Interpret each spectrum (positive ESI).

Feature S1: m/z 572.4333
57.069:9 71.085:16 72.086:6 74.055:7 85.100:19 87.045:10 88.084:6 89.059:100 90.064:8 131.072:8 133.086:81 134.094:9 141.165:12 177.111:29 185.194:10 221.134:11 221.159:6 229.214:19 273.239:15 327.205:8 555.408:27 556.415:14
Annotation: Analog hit: Polidocanol | CCCCCCCCCCCCOCCOCCOCCOCCOCCOCCOCCOCCOCCO | [M+NH4]+ | delta -28.0313 | -C2H4. (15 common, 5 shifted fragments) Ion C28H62NO10+, neutral C28H58O10. The link is tentative. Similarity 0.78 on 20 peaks. RT 140 s.
Assigned peaks: 57.069 C4H9+; 71.085 C5H11+; 85.100 C6H13+; 87.045 C4H7O2+; 89.059 C4H9O2+; 133.086 C6H13O3+; 141.165 C10H21+; 177.111 C8H17O4+; 229.214 C14H29O2+; 273.239 C16H33O3+; 555.408 C28H59O10+

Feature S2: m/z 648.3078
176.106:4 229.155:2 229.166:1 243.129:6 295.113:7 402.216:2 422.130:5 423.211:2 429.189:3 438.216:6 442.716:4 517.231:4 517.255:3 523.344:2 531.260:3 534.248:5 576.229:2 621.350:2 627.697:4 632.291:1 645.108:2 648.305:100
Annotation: C31H43N7NaO7+; most likely C31H43N7O7 as [M+Na]+. No structure assigned. This ion alone may not settle the call. RT 102 s.
Assigned peaks: 176.106 C11H14NO+; 648.305 C31H43N7NaO7+ precursor

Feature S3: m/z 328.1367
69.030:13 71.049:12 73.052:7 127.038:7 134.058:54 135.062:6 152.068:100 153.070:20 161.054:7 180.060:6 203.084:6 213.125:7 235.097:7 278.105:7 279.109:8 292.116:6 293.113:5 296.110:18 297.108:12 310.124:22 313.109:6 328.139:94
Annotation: Ion formula C15H22NO7+; adduct and structure open. RT 28 s.
Assigned peaks: 71.049 C4H7O+; 127.038 C6H7O3+; 134.058 C8H8NO+; 235.097 C13H15O4+; 292.116 C15H18NO5+; 296.110 C14H18NO6+; 328.139 C15H22NO7+ precursor

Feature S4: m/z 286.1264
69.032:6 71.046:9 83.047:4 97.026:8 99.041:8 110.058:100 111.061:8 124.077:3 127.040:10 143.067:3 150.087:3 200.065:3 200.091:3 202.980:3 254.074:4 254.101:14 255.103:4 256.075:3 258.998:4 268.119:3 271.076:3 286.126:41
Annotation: C13H20NO6+; most likely C13H19NO6 as [M+H]+. No structure assigned. RT 28 s.
Candidates for C13H19NO6 [M+H]+, with the chance of each: COC1C(CO)OC(Oc2ccc(N)cc2)C(O)C1O: 5%; 2-(4-aminophenoxy)-6-(methoxymethyl)oxane-3,4,5-triol, COCC1OC(Oc2ccc(N)cc2)C(O)C(O)C1O: 4%; COC1C(O)C(CO)OC(Oc2ccc(N)cc2)C1O: 4%; none of these: 87%
Assigned peaks: 69.032 C4H5O+; 83.047 C5H7O+; 110.058 C6H8NO+; 127.040 C6H7O3+; 254.101 C12H16NO5+; 286.126 C13H20NO6+ precursor

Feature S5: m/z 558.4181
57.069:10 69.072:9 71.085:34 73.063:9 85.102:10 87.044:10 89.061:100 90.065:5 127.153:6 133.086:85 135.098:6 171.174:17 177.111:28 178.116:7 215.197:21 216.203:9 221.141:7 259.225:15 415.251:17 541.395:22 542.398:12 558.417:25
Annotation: Level 3: related to the [M+NH4]+ ion of Polidocanol, CCCCCCCCCCCCOCCOCCOCCOCCOCCOCCOCCOCCOCCO, with -C3H6 (-42.0470 Da). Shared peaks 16, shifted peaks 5. Formula C27H56O10, [M+NH4]+. The formula is firmer than the structure. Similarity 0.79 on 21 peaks. RT 133 s.
Assigned peaks: 57.069 C4H9+; 71.085 C5H11+; 73.063 C4H9O+; 85.102 C6H13+; 87.044 C4H7O2+; 89.061 C4H9O2+; 133.086 C6H13O3+; 171.174 C11H23O+; 177.111 C8H17O4+; 259.225 C15H31O3+; 415.251 C18H39O10+; 541.395 C27H57O10+; 558.417 C27H60NO10+ precursor

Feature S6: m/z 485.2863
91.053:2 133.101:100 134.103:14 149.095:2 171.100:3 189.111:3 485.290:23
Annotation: [M+H]+ of C29H40O6; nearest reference CCCc1ccc(C2OC(C(O)CO)C3OC(c4ccc(CCC)cc4)OC(CCC)C3O2)cc1, or a close isomer. Compound class: Benzenoids / Benzene and substituted derivatives. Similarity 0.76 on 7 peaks. RT 160 s.
Assigned peaks: 91.053 C7H7+; 133.101 C10H13+; 149.095 C10H13O+; 485.290 C29H41O6+ precursor

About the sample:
Organism: Antarctic bacteria
Instrument: Agilent QTOF
Treatment: untreated control
Medium: SBD
Data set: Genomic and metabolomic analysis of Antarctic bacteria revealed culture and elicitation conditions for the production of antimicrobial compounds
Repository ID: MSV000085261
